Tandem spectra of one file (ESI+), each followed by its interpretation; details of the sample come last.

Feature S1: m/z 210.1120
Main peaks (above 10% of base peak)	91.054 [C7H7+],94.065 [C6H8N+],122.096 [C8H12N+ (loss of C3H4O3)],136.076 [C8H10NO+ (loss of C3H6O2)],136.111 [C9H14N+ (loss of C2H2O3)],147.044 [C9H7O2+ (loss of C2H9NO)],150.091 [C9H12NO+ (loss of C2H4O2)],164.106 [C10H14NO+ (loss of CH2O2)],192.101 [C11H14NO2+ (loss of H2O)],210.112 [C11H16NO3+ (precursor)]
Call: Composition C11H16NO3+; not identified further. Estimated probability 0.99. Retention time: 0.4 min.

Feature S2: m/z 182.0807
Main peaks (above 10% of base peak)	91.054 [C7H7+ benzyl/tropylium],95.049 [C6H7O+ (*c1ccc(O)cc1)],107.049 [C7H7O+ hydroxybenzyl],119.049 [C8H7O+ (loss of CH5NO2)],123.043 [C7H7O2+ (loss of C2H5NO)],136.075 [C8H10NO+ tyrosine immonium]
Other peaks (below 10%)	109.064 [C7H9O+ (*Cc1ccc(O)cc1)],118.065 [C8H8N+ (loss of CH2O2 + H2O)],137.078,147.043 [C9H7O2+ (loss of H2O + NH3)]
Call: Tyrosine, NC(Cc1ccc(O)cc1)C(=O)O; C9H11NO3, [M+H]+. No standard was run. Estimated probability 0.90. Retention time: 0.4 min.
Ranked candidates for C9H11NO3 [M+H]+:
  Tyrosine, NC(Cc1ccc(O)cc1)C(=O)O, p=90%
  something else, p=10%

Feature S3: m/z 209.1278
Main peaks (above 10% of base peak)	149.107 [C9H13N2+ (loss of C2H4O2)],150.112,161.107 [C10H13N2+ (loss of CH4O2)],209.128 [C11H17N2O2+ (precursor)]
Other peaks (below 10%)	135.091,148.099,163.122 [C10H15N2+ (loss of CH2O2)],179.118,181.134,191.117
Call: Composition C11H17N2O2+; not identified further. Estimated probability 1.00. Retention time: 0.4 min.

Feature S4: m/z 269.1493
Main peaks (above 10% of base peak)	109.076 [C6H9N2+],169.096 [C8H13N2O2+],209.128 [C11H17N2O2+ (loss of C2H4O2)],210.131,269.148 [C13H21N2O4+ (precursor)]
Other peaks (below 10%)	110.076,133.076,139.085 [C7H11N2O+],151.085 [C8H11N2O+],251.103
Call: C13H21N2O4+; most likely C13H20N2O4 as [M+H]+. No structure assigned. Estimated probability 0.92. Retention time: 0.8 min.

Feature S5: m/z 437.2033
Main peaks (above 10% of base peak)	70.067 [C4H8N+],136.075 [C8H10NO+],203.102 [C8H15N2O4+],204.104,207.113 [C11H15N2O2+],435.176
Other peaks (below 10%)	137.077,210.111 [C11H16NO3+],357.141,417.169
Call: C20H29N4O7+; most likely C20H28N4O7 as [M+H]+. No structure assigned. Estimated probability 0.95. Retention time: 0.7 min.

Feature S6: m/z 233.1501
Main peaks (above 10% of base peak)	74.060 [C3H8NO+],85.029 [C4H5O2+],86.097 [C5H12N+],120.081 [C8H10N+],144.102 [C7H14NO2+ (loss of C3H7NO2)],146.096,216.160
Other peaks (below 10%)	129.072,169.134 [C9H17N2O+ (loss of CH2O2 + H2O)],173.078 [C8H13O4+ (loss of C2H8N2)]
Call: Composition C10H21N2O4+; not identified further. Estimated probability 1.00. Retention time: 0.7 min.

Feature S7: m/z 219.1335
Main peaks (above 10% of base peak)	60.047,86.097 [C5H12N+],130.065 [C9H8N+ (loss of H11NO4)],132.044,132.102 [C6H14NO2+ (loss of C3H5NO2)],157.075,158.059,173.128 [C8H17N2O2+ (loss of CH2O2)]
Other peaks (below 10%)	124.076 [C7H10NO+ (loss of C2H9NO3)],128.106 [C7H14NO+ (loss of C2H5NO3)]
Call: C9H19N2O4+; most likely C9H18N2O4 as [M+H]+. No structure assigned. Estimated probability 0.96. Retention time: 0.6 min.
Ranked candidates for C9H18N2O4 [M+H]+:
  Serylleucine, CC(C)CC(NC(=O)C(N)CO)C(=O)O, p=19%
  Ser-Ile, CCC(C)C(NC(=O)C(N)CO)C(=O)O, p=6%
  Leu-Ser, CC(C)CC(N)C(=O)NC(CO)C(=O)O, p=3%
  something else, p=72%

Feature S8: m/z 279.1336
Main peaks (above 10% of base peak)	91.055 [C7H7+],116.070 [C5H10NO2+],119.049 [C8H7O+],136.075 [C8H10NO+],137.107 [C8H13N2+],223.144 [C12H19N2O2+ (loss of C2O2)]
Other peaks (below 10%)	70.066,110.071,137.079,197.128
Call: [M+H]+ of C14H18N2O4: tyrosyl-proline, NC(Cc1ccc(O)cc1)C(=O)N1CCCC1C(=O)O, or an isomer much like it. Estimated probability 0.92. Retention time: 0.7 min.
Ranked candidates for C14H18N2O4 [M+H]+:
  tyrosyl-proline, NC(Cc1ccc(O)cc1)C(=O)N1CCCC1C(=O)O, p=92%
  something else, p=8%

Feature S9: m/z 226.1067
Main peaks (above 10% of base peak)	96.081 [C6H10N+],134.096 [C9H12N+ (loss of C2H4O4)],138.091 [C8H12NO+ (loss of C3H4O3)],162.091 [C10H12NO+ (loss of CH2O2 + H2O)],168.064 [C8H10NO3+ (loss of C3H6O)],169.079,190.086 [C11H12NO2+ (loss of 2 H2O)],208.096 [C11H14NO3+ (loss of H2O)],209.081 [C11H13O4+ (loss of NH3)],226.107 [C11H16NO4+ (precursor)]
Call: Composition C11H16NO4+; not identified further. Estimated probability 0.99. Retention time: 0.5 min.

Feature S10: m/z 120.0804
Main peaks (above 10% of base peak)	77.039 [C6H5+ (loss of C2H5N)],91.054 [C7H7+ (loss of CH3N)],103.054 [C8H7+ (loss of NH3)],104.056,105.044,118.065,120.080 [C8H10N+ (precursor)]
Other peaks (below 10%)	92.057,95.049,102.047
Call: Composition C8H10N+; not identified further. Estimated probability 1.00. Retention time: 0.5 min.

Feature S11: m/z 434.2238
Main peaks (above 10% of base peak)	105.066 [C3H9N2O2+],132.101 [C6H14NO2+],164.034 [C8H6NO3+],171.076 [C7H11N2O3+],173.128 [C8H17N2O2+],181.061 [C8H9N2O3+],199.071 [C8H11N2O4+],216.098 [C8H14N3O4+],219.132 [C9H19N2O4+],417.163
Call: C17H32N5O8+; most likely C17H31N5O8 as [M+H]+. No structure assigned. Class: Polypeptides. Estimated probability 0.95. Retention time: 0.8 min.
Ranked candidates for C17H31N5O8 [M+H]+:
  CC(C)CC(NC(=O)C(CO)NC(=O)C(CCC(N)=O)NC(=O)C(N)CO)C(=O)O (in silico), p=15%
  something else, p=85%

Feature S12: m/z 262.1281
Main peaks (above 10% of base peak)	86.097 [C5H12N+],87.044 [C4H7O2+],98.060 [C5H8NO+],126.091 [C7H12NO+],128.070 [C6H10NO2+],132.101 [C6H14NO2+],138.091 [C8H12NO+],200.127 [C10H18NO3+ (loss of CH2O3)],216.123 [C10H18NO4+ (loss of CH2O2)],230.103 [C10H16NO5+ (loss of CH4O)]
Call: C11H20NO6+; most likely C11H19NO6 as [M+H]+. No structure assigned. Estimated probability 0.92. Retention time: 0.3 min.

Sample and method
Source given for the study: food metagenome
Instrument: maXis
Material: White_potato_from_fresh_mashed_made_with_milk
Method: C18 RP-UHPLC, positive mode LC-MS/MS, Bruker maXis Impact
Extract: ethanol
Food description: potato puree
Title: GFOP - Food - Plate22 grain complex
Accession: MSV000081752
